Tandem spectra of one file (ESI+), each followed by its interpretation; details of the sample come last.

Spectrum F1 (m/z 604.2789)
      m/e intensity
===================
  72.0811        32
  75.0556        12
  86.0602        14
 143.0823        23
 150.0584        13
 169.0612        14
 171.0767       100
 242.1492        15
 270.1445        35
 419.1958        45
Ion C24H42N7O9S+, likely [M+H]+ of C24H41N7O9S; structure open. Class: Carboxylic acids and derivatives. Elutes at 91 s.
Possible structures for C24H41N7O9S [M+H]+ (probability): CSCCC(NC(=O)C(NC(=O)CNC(=O)C1CC(O)CN1C(=O)C(CCC(N)=O)NC(=O)CN)C(C)C)C(=O)O (in silico): 0.21 | something else: 0.79
Peak formulas, by exact mass: m/z 72.0811 C4H10N+ | m/z 75.0556 C2H7N2O+ | m/z 86.0602 C4H8NO+ | m/z 143.0823 C6H11N2O2+ | m/z 150.0584 C5H12NO2S+ | m/z 169.0612 C7H9N2O3+ | m/z 171.0767 C7H11N2O3+ | m/z 242.1492 C9H18N6O2+• | m/z 270.1445 C12H20N3O4+ | m/z 419.1958 C17H31N4O6S+ (loss of C7H11N3O3)

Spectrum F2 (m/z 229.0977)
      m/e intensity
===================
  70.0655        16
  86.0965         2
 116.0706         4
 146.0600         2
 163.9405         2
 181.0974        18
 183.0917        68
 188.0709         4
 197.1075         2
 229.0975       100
Best ion formula, uncertain: C13H13N2O2+. Elutes at 225 s.
Possible structures for C13H12N2O2 [M+H]+ (probability): CC1=NC(C(=O)O)Cc2c1[nH]c1ccccc21: 0.32 | something else: 0.68
Peak formulas, by exact mass: m/z 70.0655 C4H8N+ (loss of C9H5NO2) | m/z 183.0917 C12H11N2+ (loss of CH2O2) | m/z 188.0709 C11H10NO2+ (loss of C2H3N) | m/z 229.0975 C13H13N2O2+ (precursor)

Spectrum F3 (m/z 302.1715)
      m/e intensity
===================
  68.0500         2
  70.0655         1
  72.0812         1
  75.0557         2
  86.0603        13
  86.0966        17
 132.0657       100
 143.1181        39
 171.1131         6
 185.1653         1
Ion C13H24N3O5+, likely [M+H]+ of C13H23N3O5; structure open. Class: Carboxylic acids and derivatives. Elutes at 67 s.
Possible structures for C13H23N3O5 [M+H]+ (probability): CC(C)CC(NC(=O)CN)C(=O)N1CC(O)CC1C(=O)O: 0.27 | CCC(C)C(NC(=O)CN)C(=O)N1CC(O)CC1C(=O)O (in silico): 0.06 | something else: 0.67
Peak formulas, by exact mass: m/z 86.0603 C4H8NO+ | m/z 86.0966 C5H12N+ | m/z 132.0657 C5H10NO3+ (loss of C8H14N2O2) | m/z 143.1181 C7H15N2O+ (loss of C6H9NO4) | m/z 171.1131 C8H15N2O2+ (loss of C5H9NO3)

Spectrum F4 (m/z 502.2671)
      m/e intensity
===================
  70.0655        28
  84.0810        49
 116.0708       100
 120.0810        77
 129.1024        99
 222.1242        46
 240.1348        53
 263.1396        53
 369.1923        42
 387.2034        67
Ion C25H36N5O6+, likely [M+H]+ of C25H35N5O6; structure open. Elutes at 241 s.
Possible structures for C25H35N5O6 [M+H]+ (probability): NCCCCC(NC(=O)C1CCC(=O)N1)C(=O)NC(Cc1ccccc1)C(=O)N1CCCC1C(=O)O (in silico): 0.20 | something else: 0.80
Peak formulas, by exact mass: m/z 70.0655 C4H8N+ | m/z 84.0810 C5H10N+ | m/z 116.0708 C5H10NO2+ | m/z 120.0810 C8H10N+ | m/z 129.1024 C6H13N2O+ | m/z 222.1242 C11H16N3O2+ | m/z 240.1348 C11H18N3O3+ | m/z 263.1396 C14H19N2O3+ | m/z 369.1923 C20H25N4O3+ (loss of C5H11NO3) | m/z 387.2034 C20H27N4O4+ (loss of C5H9NO2)

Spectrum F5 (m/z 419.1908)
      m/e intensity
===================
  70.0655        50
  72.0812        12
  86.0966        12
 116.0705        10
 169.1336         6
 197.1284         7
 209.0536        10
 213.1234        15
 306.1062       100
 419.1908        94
Ion C18H28N4NaO6+, likely [M+Na]+ of C18H28N4O6; structure open. Elutes at 257 s.
Peak formulas, by exact mass: m/z 70.0655 C4H8N+ | m/z 72.0812 C4H10N+ | m/z 86.0966 C5H12N+ | m/z 116.0705 C5H10NO2+ | m/z 169.1336 C9H17N2O+ | m/z 197.1284 C10H17N2O2+ | m/z 209.0536 C7H10N2NaO4+ | m/z 213.1234 C10H17N2O3+ | m/z 306.1062 C12H17N3NaO5+ (loss of C6H11NO) | m/z 419.1908 C18H28N4NaO6+ (precursor)

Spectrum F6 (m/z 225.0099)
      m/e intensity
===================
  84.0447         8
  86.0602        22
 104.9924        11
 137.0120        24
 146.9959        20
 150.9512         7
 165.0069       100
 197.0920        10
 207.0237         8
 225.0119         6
Ion formula C7H10KN2O2S+; adduct and structure open. Elutes at 42 s.
Peak formulas, by exact mass: m/z 84.0447 C4H6NO+ (loss of C3H4KNOS) | m/z 86.0602 C4H8NO+ (loss of C3H2KNOS) | m/z 137.0120 C4H6KN2O+ (loss of C3H4OS) | m/z 146.9959 C5H4KN2O+ (loss of C2H6OS) | m/z 165.0069 C5H6KN2O2+ (loss of C2H4S) | m/z 225.0119 C7H10KN2O2S+ (precursor)

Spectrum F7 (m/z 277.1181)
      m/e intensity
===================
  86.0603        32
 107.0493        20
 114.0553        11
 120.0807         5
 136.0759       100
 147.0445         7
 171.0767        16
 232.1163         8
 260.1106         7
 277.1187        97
Ion formula C14H17N2O4+; adduct and structure open. Elutes at 107 s.
Peak formulas, by exact mass: m/z 86.0603 C4H8NO+ (loss of C10H9NO3) | m/z 107.0493 C7H7O+ (loss of C7H10N2O3) | m/z 114.0553 C5H8NO2+ (loss of C9H9NO2) | m/z 120.0807 C8H10N+ (loss of C6H7NO4) | m/z 136.0759 C8H10NO+ (loss of C6H7NO3) | m/z 147.0445 C9H7O2+ (loss of C5H10N2O2) | m/z 171.0767 C7H11N2O3+ (loss of C7H6O) | m/z 277.1187 C14H17N2O4+ (precursor)

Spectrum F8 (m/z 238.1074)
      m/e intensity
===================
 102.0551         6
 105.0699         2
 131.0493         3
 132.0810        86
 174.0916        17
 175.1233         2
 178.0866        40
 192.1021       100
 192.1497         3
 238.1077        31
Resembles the [M+H]+ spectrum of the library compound (O=C(O)C(Cc1ccccc1)NCC(O)CO, m/z 240.1230); the precursor differs by -H2. Formula C12H15NO4, [M+H]+. The formula is firmer than the structure. Elutes at 80 s.
Peak formulas, by exact mass: m/z 105.0699 C8H9+ (loss of C4H7NO4) | m/z 131.0493 C9H7O+ (loss of C3H9NO3) | m/z 132.0810 C9H10N+ (loss of C3H6O4) | m/z 174.0916 C11H12NO+ (loss of CH2O2 + H2O) | m/z 178.0866 C10H12NO2+ (loss of C2H4O2) | m/z 192.1021 C11H14NO2+ (loss of CH2O2) | m/z 238.1077 C12H16NO4+ (precursor)

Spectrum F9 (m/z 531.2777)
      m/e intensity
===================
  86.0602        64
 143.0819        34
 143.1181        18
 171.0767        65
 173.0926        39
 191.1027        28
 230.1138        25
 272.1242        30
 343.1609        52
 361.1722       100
Ion C22H39N6O9+, likely [M+H]+ of C22H38N6O9; structure open. Elutes at 86 s.
Peak formulas, by exact mass: m/z 86.0602 C4H8NO+ | m/z 143.0819 C6H11N2O2+ | m/z 143.1181 C7H15N2O+ | m/z 171.0767 C7H11N2O3+ | m/z 173.0926 C7H13N2O3+ | m/z 191.1027 C7H15N2O4+ | m/z 230.1138 C9H16N3O4+ | m/z 272.1242 C11H18N3O5+ | m/z 343.1609 C14H23N4O6+ (loss of C8H16N2O3) | m/z 361.1722 C14H25N4O7+ (loss of C8H14N2O2)

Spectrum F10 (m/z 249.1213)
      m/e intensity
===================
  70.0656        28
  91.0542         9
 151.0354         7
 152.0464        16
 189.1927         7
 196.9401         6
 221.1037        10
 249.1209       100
Ion C11H18N2NaO3+, likely [M+Na]+ of C11H18N2O3; structure open. Class: Carboxylic acids and derivatives. Another ion of the same compound would help confirm this. Elutes at 199 s.
Peak formulas, by exact mass: m/z 70.0656 C4H8N+ (loss of C7H10NNaO3) | m/z 91.0542 C7H7+ (loss of C4H11N2NaO3) | m/z 249.1209 C11H18N2NaO3+ (precursor)

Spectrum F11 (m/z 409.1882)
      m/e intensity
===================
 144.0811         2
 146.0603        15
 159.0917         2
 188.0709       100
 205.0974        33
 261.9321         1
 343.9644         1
Ion formula C22H25N4O4+; adduct and structure open. Class: Indoles and derivatives. Elutes at 93 s.
Possible structures for C11H12N2O2 [2M+H]+ (probability): Tryptophan, NC(Cc1c[nH]c2ccccc12)C(=O)O: 0.30 | something else: 0.70
Peak formulas, by exact mass: m/z 146.0603 C9H8NO+ | m/z 188.0709 C11H10NO2+ | m/z 205.0974 C11H13N2O2+

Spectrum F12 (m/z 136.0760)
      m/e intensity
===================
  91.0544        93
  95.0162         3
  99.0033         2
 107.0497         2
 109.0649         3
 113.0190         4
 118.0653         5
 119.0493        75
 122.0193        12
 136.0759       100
Ion formula C8H10NO+; adduct and structure open. Possibly formed in the source. Elutes at 54 s.
Peak formulas, by exact mass: m/z 91.0544 C7H7+ (loss of CH3NO) | m/z 118.0653 C8H8N+ (loss of H2O) | m/z 119.0493 C8H7O+ (loss of NH3) | m/z 136.0759 C8H10NO+ (precursor)

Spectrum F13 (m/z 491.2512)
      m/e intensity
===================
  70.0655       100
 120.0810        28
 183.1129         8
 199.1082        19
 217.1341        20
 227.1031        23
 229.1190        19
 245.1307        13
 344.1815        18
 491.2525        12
Ion C24H35N4O7+, likely [M+H]+ of C24H34N4O7; structure open. Elutes at 276 s.
Possible structures for C24H34N4O7 [M+H]+ (probability): CC(C)C(NC(=O)C(CCC(=O)O)NC(=O)C1CCCN1C(=O)C(N)Cc1ccccc1)C(=O)O (in silico): 0.23 | something else: 0.77
Peak formulas, by exact mass: m/z 70.0655 C4H8N+ | m/z 120.0810 C8H10N+ | m/z 183.1129 C9H15N2O2+ | m/z 199.1082 C9H15N2O3+ | m/z 217.1341 C13H17N2O+ | m/z 227.1031 C10H15N2O4+ | m/z 229.1190 C10H17N2O4+ | m/z 344.1815 C15H26N3O6+ (loss of C9H9NO) | m/z 491.2525 C24H35N4O7+ (precursor)

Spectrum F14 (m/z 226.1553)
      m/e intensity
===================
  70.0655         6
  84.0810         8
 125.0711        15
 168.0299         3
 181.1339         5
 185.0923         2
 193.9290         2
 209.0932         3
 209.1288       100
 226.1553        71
Ion C11H20N3O2+, likely [M+H]+ of C11H19N3O2; structure open. Elutes at 51 s.
Possible structures for C11H19N3O2 [M+H]+ (probability): NCCCCC1NC(=O)C2CCCN2C1=O: 0.30 | something else: 0.70
Peak formulas, by exact mass: m/z 70.0655 C4H8N+ (loss of C7H12N2O2) | m/z 84.0810 C5H10N+ (loss of C6H10N2O2) | m/z 125.0711 C6H9N2O+ (loss of C5H11NO) | m/z 181.1339 C10H17N2O+ (loss of CH3NO) | m/z 209.1288 C11H17N2O2+ (loss of NH3) | m/z 226.1553 C11H20N3O2+ (precursor)

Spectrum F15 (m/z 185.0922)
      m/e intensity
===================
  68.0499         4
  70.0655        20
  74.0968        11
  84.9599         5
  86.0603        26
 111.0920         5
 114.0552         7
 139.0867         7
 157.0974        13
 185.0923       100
Ion formula C8H13N2O3+; adduct and structure open. Possibly formed in the source. Elutes at 43 s.
Peak formulas, by exact mass: m/z 68.0499 C4H6N+ (loss of C4H7NO3) | m/z 70.0655 C4H8N+ (loss of C4H5NO3) | m/z 86.0603 C4H8NO+ (loss of C4H5NO2) | m/z 111.0920 C6H11N2+ (loss of C2H2O3) | m/z 114.0552 C5H8NO2+ (loss of C3H5NO) | m/z 139.0867 C7H11N2O+ (loss of CH2O2) | m/z 157.0974 C7H13N2O2+ (loss of CO) | m/z 185.0923 C8H13N2O3+ (precursor)

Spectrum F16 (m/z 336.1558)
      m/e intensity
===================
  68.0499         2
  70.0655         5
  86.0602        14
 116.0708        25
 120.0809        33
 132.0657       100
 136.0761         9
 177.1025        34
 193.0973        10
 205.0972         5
Ion C16H22N3O5+, likely [M+H]+ of C16H21N3O5; structure open. Elutes at 79 s.
Possible structures for C16H21N3O5 [M+H]+ (probability): NCC(=O)NC(Cc1ccccc1)C(=O)N1CC(O)CC1C(=O)O (in silico): 0.13 | NC(Cc1ccccc1)C(=O)NCC(=O)N1CC(O)CC1C(=O)O (in silico): 0.08 | something else: 0.79
Peak formulas, by exact mass: m/z 70.0655 C4H8N+ | m/z 86.0602 C4H8NO+ | m/z 116.0708 C5H10NO2+ | m/z 120.0809 C8H10N+ | m/z 132.0657 C5H10NO3+ | m/z 136.0761 C8H10NO+ | m/z 177.1025 C10H13N2O+ (loss of C6H9NO4) | m/z 193.0973 C10H13N2O2+ (loss of C6H9NO3) | m/z 205.0972 C11H13N2O2+ (loss of C5H9NO3)

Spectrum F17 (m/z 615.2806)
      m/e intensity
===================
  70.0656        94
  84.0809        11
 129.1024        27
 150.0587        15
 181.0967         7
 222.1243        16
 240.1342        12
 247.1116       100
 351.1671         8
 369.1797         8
Ion C26H43N6O9S+, likely [M+H]+ of C26H42N6O9S; structure open. Elutes at 96 s.
Possible structures for C26H42N6O9S [M+H]+ (probability): CSCCC(NC(=O)C1CCCN1C(=O)C(CCC(=O)O)NC(=O)C(CCCCN)NC(=O)C1CCC(=O)N1)C(=O)O (in silico): 0.21 | something else: 0.79
Peak formulas, by exact mass: m/z 70.0656 C4H8N+ | m/z 84.0809 C5H10N+ | m/z 129.1024 C6H13N2O+ | m/z 150.0587 C5H12NO2S+ | m/z 181.0967 C9H13N2O2+ | m/z 222.1243 C11H16N3O2+ | m/z 240.1342 C11H18N3O3+ | m/z 351.1671 C16H23N4O5+ | m/z 369.1797 C13H29N4O6S+

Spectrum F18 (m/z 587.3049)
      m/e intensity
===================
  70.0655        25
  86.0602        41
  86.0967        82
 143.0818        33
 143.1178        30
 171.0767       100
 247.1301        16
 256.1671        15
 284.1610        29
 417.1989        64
Ion C25H43N6O10+, likely [M+H]+ of C25H42N6O10; structure open. Elutes at 255 s.
Possible structures for C25H42N6O10 [M+H]+ (probability): CCC(C)C(NC(=O)CNC(=O)C1CC(O)CN1C(=O)C(NC(=O)CN)C(C)CC)C(=O)NC(CC(=O)O)C(=O)O (in silico): 0.10 | something else: 0.90
Peak formulas, by exact mass: m/z 70.0655 C4H8N+ | m/z 86.0602 C4H8NO+ | m/z 86.0967 C5H12N+ | m/z 143.0818 C6H11N2O2+ | m/z 143.1178 C7H15N2O+ | m/z 171.0767 C7H11N2O3+ | m/z 284.1610 C13H22N3O4+ | m/z 417.1989 C17H29N4O8+ (loss of C8H14N2O2)

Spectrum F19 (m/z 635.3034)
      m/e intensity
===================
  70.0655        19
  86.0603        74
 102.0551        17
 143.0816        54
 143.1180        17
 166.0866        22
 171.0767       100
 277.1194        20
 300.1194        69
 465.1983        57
Ion C29H43N6O10+, likely [M+H]+ of C29H42N6O10; structure open. Class: Carboxylic acids and derivatives. Elutes at 262 s.
Possible structures for C29H42N6O10 [M+H]+ (probability): CCC(C)C(NC(=O)CN)C(=O)N1CC(O)CC1C(=O)NCC(=O)NC(CCC(=O)O)C(=O)NC(Cc1ccccc1)C(=O)O (in silico): 0.13 | CC(C)CC(NC(=O)CN)C(=O)N1CC(O)CC1C(=O)NCC(=O)NC(CCC(=O)O)C(=O)NC(Cc1ccccc1)C(=O)O (in silico): 0.06 | something else: 0.81
Peak formulas, by exact mass: m/z 70.0655 C4H8N+ | m/z 86.0603 C4H8NO+ | m/z 102.0551 C4H8NO2+ | m/z 143.0816 C6H11N2O2+ | m/z 143.1180 C7H15N2O+ | m/z 166.0866 C9H12NO2+ | m/z 171.0767 C7H11N2O3+ | m/z 300.1194 C12H18N3O6+ | m/z 465.1983 C21H29N4O8+ (loss of C8H14N2O2)

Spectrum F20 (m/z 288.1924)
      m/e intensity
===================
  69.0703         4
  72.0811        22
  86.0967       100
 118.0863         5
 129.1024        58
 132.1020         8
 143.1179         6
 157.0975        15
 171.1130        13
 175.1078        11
Ion C13H26N3O4+, likely [M+H]+ of C13H25N3O4; structure open. Elutes at 113 s.
Possible structures for C13H25N3O4 [M+H]+ (probability): Gly-Val-Leu, CC(C)CC(NC(=O)C(NC(=O)CN)C(C)C)C(=O)O: 0.32 | Gly-Val-Ile, CCC(C)C(NC(=O)C(NC(=O)CN)C(C)C)C(=O)O: 0.07 | something else: 0.61
Peak formulas, by exact mass: m/z 69.0703 C5H9+ | m/z 72.0811 C4H10N+ | m/z 86.0967 C5H12N+ | m/z 118.0863 C5H12NO2+ (loss of C8H14N2O2) | m/z 129.1024 C6H13N2O+ (loss of C7H13NO3) | m/z 132.1020 C6H14NO2+ (loss of C7H12N2O2) | m/z 143.1179 C7H15N2O+ (loss of C6H11NO3) | m/z 157.0975 C7H13N2O2+ (loss of C6H13NO2) | m/z 171.1130 C8H15N2O2+ (loss of C5H11NO2) | m/z 175.1078 C7H15N2O3+ (loss of C6H11NO)

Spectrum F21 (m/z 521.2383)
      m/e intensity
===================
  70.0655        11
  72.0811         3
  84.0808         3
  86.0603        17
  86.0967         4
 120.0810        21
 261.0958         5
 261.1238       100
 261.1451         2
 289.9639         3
Ion formula C28H33N4O6+; adduct and structure open. Elutes at 249 s.
Peak formulas, by exact mass: m/z 70.0655 C4H8N+ | m/z 86.0603 C4H8NO+ | m/z 120.0810 C8H10N+ | m/z 261.1238 C14H17N2O3+

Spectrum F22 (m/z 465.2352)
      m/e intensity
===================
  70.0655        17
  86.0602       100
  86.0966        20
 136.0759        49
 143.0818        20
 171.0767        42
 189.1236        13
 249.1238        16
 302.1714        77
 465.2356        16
Ion C22H33N4O7+, likely [M+H]+ of C22H32N4O7; structure open. Elutes at 239 s.
Peak formulas, by exact mass: m/z 70.0655 C4H8N+ | m/z 86.0602 C4H8NO+ | m/z 86.0966 C5H12N+ | m/z 136.0759 C8H10NO+ | m/z 143.0818 C6H11N2O2+ | m/z 171.0767 C7H11N2O3+ | m/z 189.1236 C8H17N2O3+ | m/z 249.1238 C13H17N2O3+ | m/z 302.1714 C13H24N3O5+ (loss of C9H9NO2) | m/z 465.2356 C22H33N4O7+ (precursor)

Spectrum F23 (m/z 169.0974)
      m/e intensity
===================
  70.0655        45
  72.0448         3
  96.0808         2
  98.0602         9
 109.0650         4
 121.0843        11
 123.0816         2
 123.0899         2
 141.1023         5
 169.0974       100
Ion formula C8H13N2O2+; adduct and structure open. Possibly formed in the source. Elutes at 66 s.
Peak formulas, by exact mass: m/z 70.0655 C4H8N+ (loss of C4H5NO2) | m/z 72.0448 C3H6NO+ (loss of C5H7NO) | m/z 98.0602 C5H8NO+ (loss of C3H5NO) | m/z 109.0650 C7H9O+ (loss of CH4N2O) | m/z 141.1023 C7H13N2O+ (loss of CO) | m/z 169.0974 C8H13N2O2+ (precursor)

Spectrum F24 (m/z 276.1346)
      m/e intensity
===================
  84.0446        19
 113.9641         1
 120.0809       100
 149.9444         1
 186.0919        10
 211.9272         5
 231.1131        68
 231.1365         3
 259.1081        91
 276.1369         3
Ion formula C14H18N3O3+; adduct and structure open. Elutes at 137 s.
Possible structures for C14H17N3O3 [M+H]+ (probability): Cyclo(S-Phe-S-Gln), NC(=O)CCC1NC(=O)C(Cc2ccccc2)NC1=O: 0.30 | something else: 0.70
Peak formulas, by exact mass: m/z 84.0446 C4H6NO+ (loss of C10H12N2O2) | m/z 120.0809 C8H10N+ (loss of C6H8N2O3) | m/z 186.0919 C12H12NO+ (loss of C2H6N2O2) | m/z 231.1131 C13H15N2O2+ (loss of CH3NO) | m/z 259.1081 C14H15N2O3+ (loss of NH3) | m/z 276.1369 C14H18N3O3+ (precursor)

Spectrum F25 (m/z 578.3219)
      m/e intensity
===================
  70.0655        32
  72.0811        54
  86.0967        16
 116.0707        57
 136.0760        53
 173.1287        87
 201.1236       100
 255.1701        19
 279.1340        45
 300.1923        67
Ion C28H44N5O8+, likely [M+H]+ of C28H43N5O8; structure open. Class: Carboxylic acids and derivatives. Elutes at 283 s.
Possible structures for C28H43N5O8 [M+H]+ (probability): CC(C)CC(NC(=O)C(N)CO)C(=O)NC(C(=O)NC(Cc1ccc(O)cc1)C(=O)N1CCCC1C(=O)O)C(C)C (in silico): 0.10 | something else: 0.90
Peak formulas, by exact mass: m/z 70.0655 C4H8N+ | m/z 72.0811 C4H10N+ | m/z 86.0967 C5H12N+ | m/z 116.0707 C5H10NO2+ | m/z 136.0760 C8H10NO+ | m/z 173.1287 C8H17N2O2+ | m/z 201.1236 C9H17N2O3+ | m/z 255.1701 C13H23N2O3+ | m/z 279.1340 C14H19N2O4+ | m/z 300.1923 C14H26N3O4+

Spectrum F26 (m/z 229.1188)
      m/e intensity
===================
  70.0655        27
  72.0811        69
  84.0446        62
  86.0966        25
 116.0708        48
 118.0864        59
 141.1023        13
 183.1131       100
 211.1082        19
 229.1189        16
Ion formula C10H17N2O4+; adduct and structure open. Class: Carboxylic acids and derivatives. Elutes at 108 s.
Possible structures for C10H16N2O4 [M+H]+ (probability): Pyroglutamylvaline, CC(C)C(NC(=O)C1CCC(=O)N1)C(=O)O: 0.29 | 3-(3,6-dioxo-5-propan-2-ylpiperazin-2-yl)propanoic acid, CC(C)C1NC(=O)C(CCC(=O)O)NC1=O: 0.07 | something else: 0.64
Peak formulas, by exact mass: m/z 70.0655 C4H8N+ (loss of C6H9NO4) | m/z 72.0811 C4H10N+ (loss of C6H7NO4) | m/z 84.0446 C4H6NO+ (loss of C6H11NO3) | m/z 86.0966 C5H12N+ (loss of C5H5NO4) | m/z 116.0708 C5H10NO2+ (loss of C5H7NO2) | m/z 118.0864 C5H12NO2+ (loss of C5H5NO2) | m/z 141.1023 C7H13N2O+ (loss of C3H4O3) | m/z 183.1131 C9H15N2O2+ (loss of CH2O2) | m/z 211.1082 C10H15N2O3+ (loss of H2O) | m/z 229.1189 C10H17N2O4+ (precursor)

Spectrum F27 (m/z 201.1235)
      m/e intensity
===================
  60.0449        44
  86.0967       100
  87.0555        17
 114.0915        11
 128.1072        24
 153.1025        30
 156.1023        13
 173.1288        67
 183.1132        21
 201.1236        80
Ion formula C9H17N2O3+; adduct and structure open. Elutes at 81 s.
Peak formulas, by exact mass: m/z 60.0449 C2H6NO+ (loss of C7H11NO2) | m/z 86.0967 C5H12N+ (loss of C4H5NO3) | m/z 87.0555 C3H7N2O+ (loss of C6H10O2) | m/z 114.0915 C6H12NO+ (loss of C3H5NO2) | m/z 128.1072 C7H14NO+ (loss of C2H3NO2) | m/z 153.1025 C8H13N2O+ (loss of CH4O2) | m/z 156.1023 C8H14NO2+ (loss of CH3NO) | m/z 173.1288 C8H17N2O2+ (loss of CO) | m/z 183.1132 C9H15N2O2+ (loss of H2O) | m/z 201.1236 C9H17N2O3+ (precursor)

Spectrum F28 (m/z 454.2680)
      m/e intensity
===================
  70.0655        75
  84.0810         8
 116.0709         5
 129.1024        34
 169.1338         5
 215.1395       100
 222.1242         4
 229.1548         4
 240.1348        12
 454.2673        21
Ion formula C21H36N5O6+; adduct and structure open. Elutes at 69 s.
Peak formulas, by exact mass: m/z 70.0655 C4H8N+ | m/z 84.0810 C5H10N+ | m/z 116.0709 C5H10NO2+ | m/z 129.1024 C6H13N2O+ | m/z 169.1338 C9H17N2O+ | m/z 215.1395 C10H19N2O3+ | m/z 240.1348 C11H18N3O3+ | m/z 454.2673 C21H36N5O6+ (precursor)

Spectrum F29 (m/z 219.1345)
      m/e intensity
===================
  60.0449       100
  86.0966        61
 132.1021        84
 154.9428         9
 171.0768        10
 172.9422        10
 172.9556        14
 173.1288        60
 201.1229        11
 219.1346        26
Neutral formula C9H18N2O4 ([M+H]+); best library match Serylleucine, SMILES CC(C)CC(NC(=O)C(N)CO)C(=O)O. A positional isomer or stereoisomer could give the same spectrum. Elutes at 59 s.
Peak formulas, by exact mass: m/z 60.0449 C2H6NO+ (loss of C7H13NO3) | m/z 86.0966 C5H12N+ (loss of C4H7NO4) | m/z 132.1021 C6H14NO2+ (loss of C3H5NO2) | m/z 173.1288 C8H17N2O2+ (loss of CH2O2) | m/z 201.1229 C9H17N2O3+ (loss of H2O) | m/z 219.1346 C9H19N2O4+ (precursor)

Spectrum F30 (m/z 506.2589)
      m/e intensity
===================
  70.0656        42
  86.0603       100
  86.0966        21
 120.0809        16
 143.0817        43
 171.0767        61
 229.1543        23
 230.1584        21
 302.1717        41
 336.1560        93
C25H34F2N5O4+ fits the precursor and fragments; [M+H]+ of C25H33F2N5O4. Structure not assigned. Elutes at 290 s.
Peak formulas, by exact mass: m/z 70.0656 C4H8N+ | m/z 86.0603 C4H8NO+ | m/z 86.0966 C5H12N+ | m/z 120.0809 C8H10N+ | m/z 143.0817 C6H11N2O2+ | m/z 171.0767 C7H11N2O3+ | m/z 229.1543 C11H21N2O3+ | m/z 302.1717 C19H22F2N+ | m/z 336.1560 C22H20F2N+ (loss of C3H14N4O4)

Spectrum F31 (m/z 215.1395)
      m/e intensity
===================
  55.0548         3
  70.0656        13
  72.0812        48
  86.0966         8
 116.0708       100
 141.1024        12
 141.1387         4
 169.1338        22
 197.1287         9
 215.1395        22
Tentative: Valylproline (C10H18N2O3, [M+H]+), CC(C)C(N)C(=O)N1CCCC1C(=O)O, or a close isomer. Possibly an in-source product of F28. Elutes at 72 s.
Peak formulas, by exact mass: m/z 55.0548 C4H7+ (loss of C6H12N2O3) | m/z 70.0656 C4H8N+ (loss of C6H11NO3) | m/z 72.0812 C4H10N+ (loss of C6H9NO3) | m/z 86.0966 C5H12N+ (loss of C5H7NO3) | m/z 116.0708 C5H10NO2+ (loss of C5H9NO) | m/z 215.1395 C10H19N2O3+ (precursor)

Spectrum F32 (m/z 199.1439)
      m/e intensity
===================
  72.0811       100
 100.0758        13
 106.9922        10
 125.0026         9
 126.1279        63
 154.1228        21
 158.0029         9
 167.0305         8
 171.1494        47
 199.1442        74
Ion formula C10H19N2O2+; adduct and structure open. Elutes at 247 s.
Peak formulas, by exact mass: m/z 72.0811 C4H10N+ (loss of C6H9NO2) | m/z 100.0758 C5H10NO+ (loss of C5H9NO) | m/z 126.1279 C8H16N+ (loss of C2H3NO2) | m/z 154.1228 C9H16NO+ (loss of CH3NO) | m/z 171.1494 C9H19N2O+ (loss of CO) | m/z 199.1442 C10H19N2O2+ (precursor)

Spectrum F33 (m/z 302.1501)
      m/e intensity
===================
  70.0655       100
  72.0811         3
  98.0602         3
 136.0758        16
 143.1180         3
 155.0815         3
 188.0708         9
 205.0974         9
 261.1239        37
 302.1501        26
Ion formula C16H20N3O3+; adduct and structure open. Elutes at 144 s.
Peak formulas, by exact mass: m/z 70.0655 C4H8N+ | m/z 136.0758 C8H10NO+ (loss of C8H10N2O2) | m/z 188.0708 C11H10NO2+ (loss of C5H10N2O) | m/z 205.0974 C11H13N2O2+ (loss of C5H7NO) | m/z 261.1239 C14H17N2O3+ (loss of C2H3N) | m/z 302.1501 C16H20N3O3+ (precursor)

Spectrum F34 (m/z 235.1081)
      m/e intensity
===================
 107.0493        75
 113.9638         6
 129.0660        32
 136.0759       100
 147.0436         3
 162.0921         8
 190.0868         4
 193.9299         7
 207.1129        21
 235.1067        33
Ion formula C12H15N2O3+; adduct and structure open. Class: Carboxylic acids and derivatives. Elutes at 86 s.
Peak formulas, by exact mass: m/z 107.0493 C7H7O+ (loss of C5H8N2O2) | m/z 129.0660 C5H9N2O2+ (loss of C7H6O) | m/z 136.0759 C8H10NO+ (loss of C4H5NO2) | m/z 162.0921 C10H12NO+ (loss of C2H3NO2) | m/z 190.0868 C11H12NO2+ (loss of CH3NO) | m/z 207.1129 C11H15N2O2+ (loss of CO) | m/z 235.1067 C12H15N2O3+ (precursor)

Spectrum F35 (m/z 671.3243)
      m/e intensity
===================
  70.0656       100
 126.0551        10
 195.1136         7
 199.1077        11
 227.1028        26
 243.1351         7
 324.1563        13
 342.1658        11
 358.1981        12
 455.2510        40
Ion C29H47N6O12+, likely [M+H]+ of C29H46N6O12; structure open. Elutes at 237 s.
Peak formulas, by exact mass: m/z 70.0656 C4H8N+ | m/z 126.0551 C6H8NO2+ | m/z 195.1136 C10H15N2O2+ | m/z 199.1077 C9H15N2O3+ | m/z 227.1028 C10H15N2O4+ | m/z 324.1563 C15H22N3O5+ | m/z 342.1658 C15H24N3O6+ | m/z 358.1981 C16H28N3O6+ | m/z 455.2510 C21H35N4O7+

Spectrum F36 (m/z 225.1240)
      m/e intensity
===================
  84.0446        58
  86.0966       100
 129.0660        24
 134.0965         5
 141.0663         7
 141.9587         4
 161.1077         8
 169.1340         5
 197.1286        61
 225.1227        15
Ion formula C11H17N2O3+; adduct and structure open. Elutes at 117 s.
Possible structures (probability): Pyroglutamylleucine, CC(C)CC(NC(=O)C1CCC(=O)N1)C(=O)O as [M+H-H2O]+: 0.14 | CC(C)CC1NC(=O)C(CCC(=O)O)NC1=O as [M+H-H2O]+: 0.13 | CC(C)CC1NC(=O)C2CC(=O)CN2C1=O as [M+H]+ (in silico): 0.03 | something else: 0.70
Peak formulas, by exact mass: m/z 84.0446 C4H6NO+ (loss of C7H11NO2) | m/z 86.0966 C5H12N+ (loss of C6H5NO3) | m/z 129.0660 C5H9N2O2+ (loss of C6H8O) | m/z 134.0965 C9H12N+ (loss of C2H5NO3) | m/z 141.0663 C6H9N2O2+ (loss of C5H8O) | m/z 161.1077 C10H13N2+ (loss of CH2O2 + H2O) | m/z 169.1340 C9H17N2O+ (loss of C2O2) | m/z 197.1286 C10H17N2O2+ (loss of CO) | m/z 225.1227 C11H17N2O3+ (precursor)

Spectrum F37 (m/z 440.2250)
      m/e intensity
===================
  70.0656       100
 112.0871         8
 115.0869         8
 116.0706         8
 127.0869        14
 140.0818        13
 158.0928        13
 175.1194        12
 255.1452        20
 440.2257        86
Ion C18H30N7O6+, likely [M+H]+ of C18H29N7O6; structure open. Elutes at 57 s.
Possible structures for C18H29N7O6 [M+H]+ (probability): N=C(N)NCCCC(NC(=O)C1CCCN1C(=O)CNC(=O)C1CCC(=O)N1)C(=O)O (in silico): 0.16 | something else: 0.84
Peak formulas, by exact mass: m/z 70.0656 C4H8N+ | m/z 112.0871 C5H10N3+ | m/z 115.0869 C5H11N2O+ | m/z 116.0706 C5H10NO2+ | m/z 127.0869 C6H11N2O+ | m/z 140.0818 C6H10N3O+ | m/z 158.0928 C6H12N3O2+ | m/z 175.1194 C6H15N4O2+ | m/z 255.1452 C11H19N4O3+ (loss of C7H11N3O3) | m/z 440.2257 C18H30N7O6+ (precursor)

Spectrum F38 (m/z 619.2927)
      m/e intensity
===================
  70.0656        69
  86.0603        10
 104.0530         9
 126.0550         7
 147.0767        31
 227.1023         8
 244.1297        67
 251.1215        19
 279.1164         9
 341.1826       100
Ion C29H43N6O7S+, likely [M+H]+ of C29H42N6O7S; structure open. Elutes at 263 s.
Possible structures for C29H42N6O7S [M+H]+ (probability): CSCCC(N)C(=O)NC(Cc1ccccc1)C(=O)N1CCCC1C(=O)N1CCCC1C(=O)NC(CCC(N)=O)C(=O)O (in silico): 0.23 | something else: 0.77
Peak formulas, by exact mass: m/z 70.0656 C4H8N+ | m/z 86.0603 C4H8NO+ | m/z 104.0530 C4H10NS+ | m/z 126.0550 C6H8NO2+ | m/z 147.0767 C5H11N2O3+ | m/z 227.1023 C10H15N2O4+ | m/z 244.1297 C10H18N3O4+ | m/z 251.1215 C13H19N2OS+ | m/z 341.1826 C15H25N4O5+

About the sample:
Sample origin: Bacteroides cellulosilyticus
Instrument: Q Exactive
Medium: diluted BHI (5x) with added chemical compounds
Time: 120 h
Setting: anaerobic culture
Method: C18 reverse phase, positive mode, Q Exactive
Extract: methanol-water (1:1)
Title: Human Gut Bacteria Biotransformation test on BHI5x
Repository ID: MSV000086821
